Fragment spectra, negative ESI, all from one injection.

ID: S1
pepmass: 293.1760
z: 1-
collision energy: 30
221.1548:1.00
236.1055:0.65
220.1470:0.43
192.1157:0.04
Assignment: Level 4: C17H25O4-. Retention time: 7.3 min.
Assigned peaks: 220.1470 C14H20O2-•; 221.1548 C14H21O2- (loss of C3H4O2); 236.1055 C13H16O4-•

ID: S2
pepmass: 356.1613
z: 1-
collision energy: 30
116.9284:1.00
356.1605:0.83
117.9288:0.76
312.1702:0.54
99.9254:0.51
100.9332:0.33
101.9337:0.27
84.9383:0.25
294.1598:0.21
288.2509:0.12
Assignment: No annotation. Retention time: 7.0 min.

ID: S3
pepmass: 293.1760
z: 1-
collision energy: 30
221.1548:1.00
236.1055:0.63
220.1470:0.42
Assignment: Formula only (level 4): ion C17H25O4-; adduct uncertain. Retention time: 7.4 min.
Assigned peaks: 220.1470 C14H20O2-•; 221.1548 C14H21O2- (loss of C3H4O2); 236.1055 C13H16O4-•

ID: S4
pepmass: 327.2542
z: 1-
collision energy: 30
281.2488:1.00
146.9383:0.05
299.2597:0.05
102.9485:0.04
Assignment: Composition C19H35O4-; not identified further. Likely class: Fatty Acyls. Estimated probability 0.99. Retention time: 7.3 min.
Assigned peaks: 281.2488 C18H33O2- (loss of CH2O2); 299.2597 C18H35O3- (loss of CO)

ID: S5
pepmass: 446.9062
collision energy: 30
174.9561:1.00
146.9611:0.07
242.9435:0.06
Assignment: Unknown. Retention time: 7.2 min.

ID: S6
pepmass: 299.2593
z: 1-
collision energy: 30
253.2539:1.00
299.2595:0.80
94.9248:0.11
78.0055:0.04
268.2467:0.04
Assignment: Composition C18H35O3-; not identified further. Likely class: Fatty Acyls. Estimated probability 1.00. Retention time: 7.0 min.
Assigned peaks: 253.2539 C17H33O- (loss of CH2O2); 299.2595 C18H35O3- (precursor)

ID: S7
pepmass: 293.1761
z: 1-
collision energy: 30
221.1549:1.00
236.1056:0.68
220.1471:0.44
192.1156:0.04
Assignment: The ion is best explained as C17H25O4-. Retention time: 7.0 min.
Assigned peaks: 220.1471 C14H20O2-•; 221.1549 C14H21O2- (loss of C3H4O2); 236.1056 C13H16O4-•

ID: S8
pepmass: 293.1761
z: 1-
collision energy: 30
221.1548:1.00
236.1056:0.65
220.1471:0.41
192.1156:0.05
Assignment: The ion is best explained as C17H25O4-. Retention time: 7.1 min.
Assigned peaks: 220.1471 C14H20O2-•; 221.1548 C14H21O2- (loss of C3H4O2); 236.1056 C13H16O4-•

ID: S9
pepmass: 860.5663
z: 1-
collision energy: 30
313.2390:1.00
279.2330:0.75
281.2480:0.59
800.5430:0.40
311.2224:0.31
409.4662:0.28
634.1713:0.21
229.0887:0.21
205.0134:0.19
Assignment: Ion C45H83NO12P-, likely [M+HCOO]- of C44H82NO10P; structure open. Likely class: Glycerophospholipids. Estimated probability 0.94. Retention time: 7.3 min.
Assigned peaks: 279.2330 C18H31O2-; 281.2480 C18H33O2-; 311.2224 C18H31O4-; 313.2390 C18H33O4-; 800.5430 C43H79NO10P- (loss of C2H4O2)

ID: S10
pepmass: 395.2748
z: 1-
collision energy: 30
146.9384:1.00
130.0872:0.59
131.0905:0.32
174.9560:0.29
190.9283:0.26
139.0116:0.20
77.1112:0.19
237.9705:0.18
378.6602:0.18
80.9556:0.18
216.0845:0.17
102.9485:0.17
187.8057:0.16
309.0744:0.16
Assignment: Unassigned. Retention time: 7.1 min.

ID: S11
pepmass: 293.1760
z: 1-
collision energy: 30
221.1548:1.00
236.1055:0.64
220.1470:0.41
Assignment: Level 4: C17H25O4-. Retention time: 7.2 min.
Assigned peaks: 220.1470 C14H20O2-•; 221.1548 C14H21O2- (loss of C3H4O2); 236.1055 C13H16O4-•

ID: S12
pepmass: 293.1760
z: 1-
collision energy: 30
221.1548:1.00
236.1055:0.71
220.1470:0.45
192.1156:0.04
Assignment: Formula only (level 4): ion C17H25O4-; adduct uncertain. Retention time: 7.6 min.
Assigned peaks: 220.1470 C14H20O2-•; 221.1548 C14H21O2- (loss of C3H4O2); 236.1055 C13H16O4-•

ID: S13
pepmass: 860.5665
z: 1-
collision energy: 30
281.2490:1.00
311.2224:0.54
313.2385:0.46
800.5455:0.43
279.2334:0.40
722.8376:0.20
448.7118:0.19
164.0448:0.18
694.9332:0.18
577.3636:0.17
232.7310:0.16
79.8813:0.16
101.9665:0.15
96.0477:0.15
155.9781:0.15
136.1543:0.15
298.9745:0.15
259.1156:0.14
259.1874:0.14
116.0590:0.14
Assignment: Lipid PS 37:2 (C43H80NO10P, [M+CH3COO]-); chains and positions are not fixed. Estimated probability 0.92. Retention time: 7.4 min.
Assigned peaks: 155.9781 CH2NO8-; 279.2334 C18H31O2-; 281.2490 C18H33O2-; 311.2224 C18H31O4-; 313.2385 C18H33O4-; 577.3636 C32H51NO8-•; 800.5455 C43H79NO10P- (loss of C2H4O2)

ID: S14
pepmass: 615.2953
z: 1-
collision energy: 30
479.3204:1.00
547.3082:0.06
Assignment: Not annotated. Retention time: 7.5 min.

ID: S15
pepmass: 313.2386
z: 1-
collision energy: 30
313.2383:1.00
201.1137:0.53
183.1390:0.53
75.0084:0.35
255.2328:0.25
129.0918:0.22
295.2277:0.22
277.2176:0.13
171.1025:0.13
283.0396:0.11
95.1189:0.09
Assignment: Composition C18H33O4-; not identified further. Likely class: Fatty Acyls. Estimated probability 1.00. Retention time: 7.3 min.
Assigned peaks: 75.0084 C2H3O3-; 129.0918 C7H13O2-; 171.1025 C9H15O3-; 183.1390 C11H19O2-; 201.1137 C10H17O4-; 255.2328 C16H31O2- (loss of C2H2O2); 277.2176 C18H29O2- (loss of 2 H2O); 295.2277 C18H31O3- (loss of H2O); 313.2383 C18H33O4- (precursor)

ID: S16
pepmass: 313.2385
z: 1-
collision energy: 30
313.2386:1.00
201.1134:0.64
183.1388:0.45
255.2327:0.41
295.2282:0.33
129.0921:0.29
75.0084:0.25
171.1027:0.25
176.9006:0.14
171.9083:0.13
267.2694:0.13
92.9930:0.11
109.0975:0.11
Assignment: Composition C18H33O4-; not identified further. Likely class: Fatty Acyls. Estimated probability 1.00. Retention time: 7.5 min.
Assigned peaks: 75.0084 C2H3O3-; 129.0921 C7H13O2-; 171.1027 C9H15O3-; 183.1388 C11H19O2-; 201.1134 C10H17O4-; 255.2327 C16H31O2- (loss of C2H2O2); 295.2282 C18H31O3- (loss of H2O); 313.2386 C18H33O4- (precursor)

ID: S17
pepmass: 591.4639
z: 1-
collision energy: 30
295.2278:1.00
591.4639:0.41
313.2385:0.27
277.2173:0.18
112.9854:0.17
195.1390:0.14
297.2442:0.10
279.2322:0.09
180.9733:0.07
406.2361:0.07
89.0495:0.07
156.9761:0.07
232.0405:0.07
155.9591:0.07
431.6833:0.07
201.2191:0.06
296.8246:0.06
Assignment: Composition C36H63O6-; not identified further. Estimated probability 0.98. Retention time: 7.5 min.
Assigned peaks: 195.1390 C12H19O2-; 277.2173 C18H29O2-; 279.2322 C18H31O2-; 295.2278 C18H31O3-; 297.2442 C18H33O3-; 313.2385 C18H33O4-; 591.4639 C36H63O6- (precursor)

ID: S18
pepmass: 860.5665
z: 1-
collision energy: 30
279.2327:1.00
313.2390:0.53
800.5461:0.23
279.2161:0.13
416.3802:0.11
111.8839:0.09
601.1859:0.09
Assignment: Ion C45H83NO12P-, likely [M+HCOO]- of C44H82NO10P; structure open. Likely class: Glycerophospholipids. Estimated probability 0.96. Retention time: 7.1 min.
Assigned peaks: 279.2327 C18H31O2-; 313.2390 C18H33O4-; 800.5461 C43H79NO10P- (loss of C2H4O2)

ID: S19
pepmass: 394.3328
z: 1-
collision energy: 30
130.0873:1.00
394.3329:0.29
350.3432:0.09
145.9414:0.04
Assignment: Ion C24H44NO3-, likely [M-H]- of C24H45NO3; structure open. Likely class: Carboxylic acids and derivatives. Estimated probability 0.98. Retention time: 7.0 min.
Assigned peaks: 130.0873 C6H12NO2-; 350.3432 C23H44NO- (loss of CO2); 394.3329 C24H44NO3- (precursor)

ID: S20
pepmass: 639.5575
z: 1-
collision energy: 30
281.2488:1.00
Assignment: Best ion formula, uncertain: C39H75O6-. Retention time: 7.2 min.
Assigned peaks: 281.2488 C18H33O2-

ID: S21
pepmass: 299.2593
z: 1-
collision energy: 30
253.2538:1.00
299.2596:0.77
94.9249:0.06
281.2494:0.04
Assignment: Composition C18H35O3-; not identified further. Likely class: Fatty Acyls. Estimated probability 1.00. Retention time: 7.2 min.
Assigned peaks: 253.2538 C17H33O- (loss of CH2O2); 281.2494 C18H33O2- (loss of H2O); 299.2596 C18H35O3- (precursor)

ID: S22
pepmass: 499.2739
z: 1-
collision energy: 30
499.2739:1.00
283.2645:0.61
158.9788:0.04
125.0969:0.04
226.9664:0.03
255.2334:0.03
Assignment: Best ion formula, uncertain: C26H43O7S-. Estimated probability 0.51. Retention time: 6.9 min.
Assigned peaks: 125.0969 C8H13O-; 255.2334 C16H31O2-; 283.2645 C18H35O2-; 499.2739 C26H43O7S- (precursor)

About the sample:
Source: Helicoverpa armigera
MS platform: Thermo Fusion Tribrid Orbitrap
Sample metadata: medium: artificial diet; material: whole larvae; method: negative mode; time: mid response (12-24 h); treatment: artificial diet with rCanPI-7 protease inhibitor; sample source: Mid
Project: Metabolic and Lipidomic Trade-offs in Helicoverpa armigera: Dynamics Under Plant Protease Inhibitor-Induced Stress
Accession: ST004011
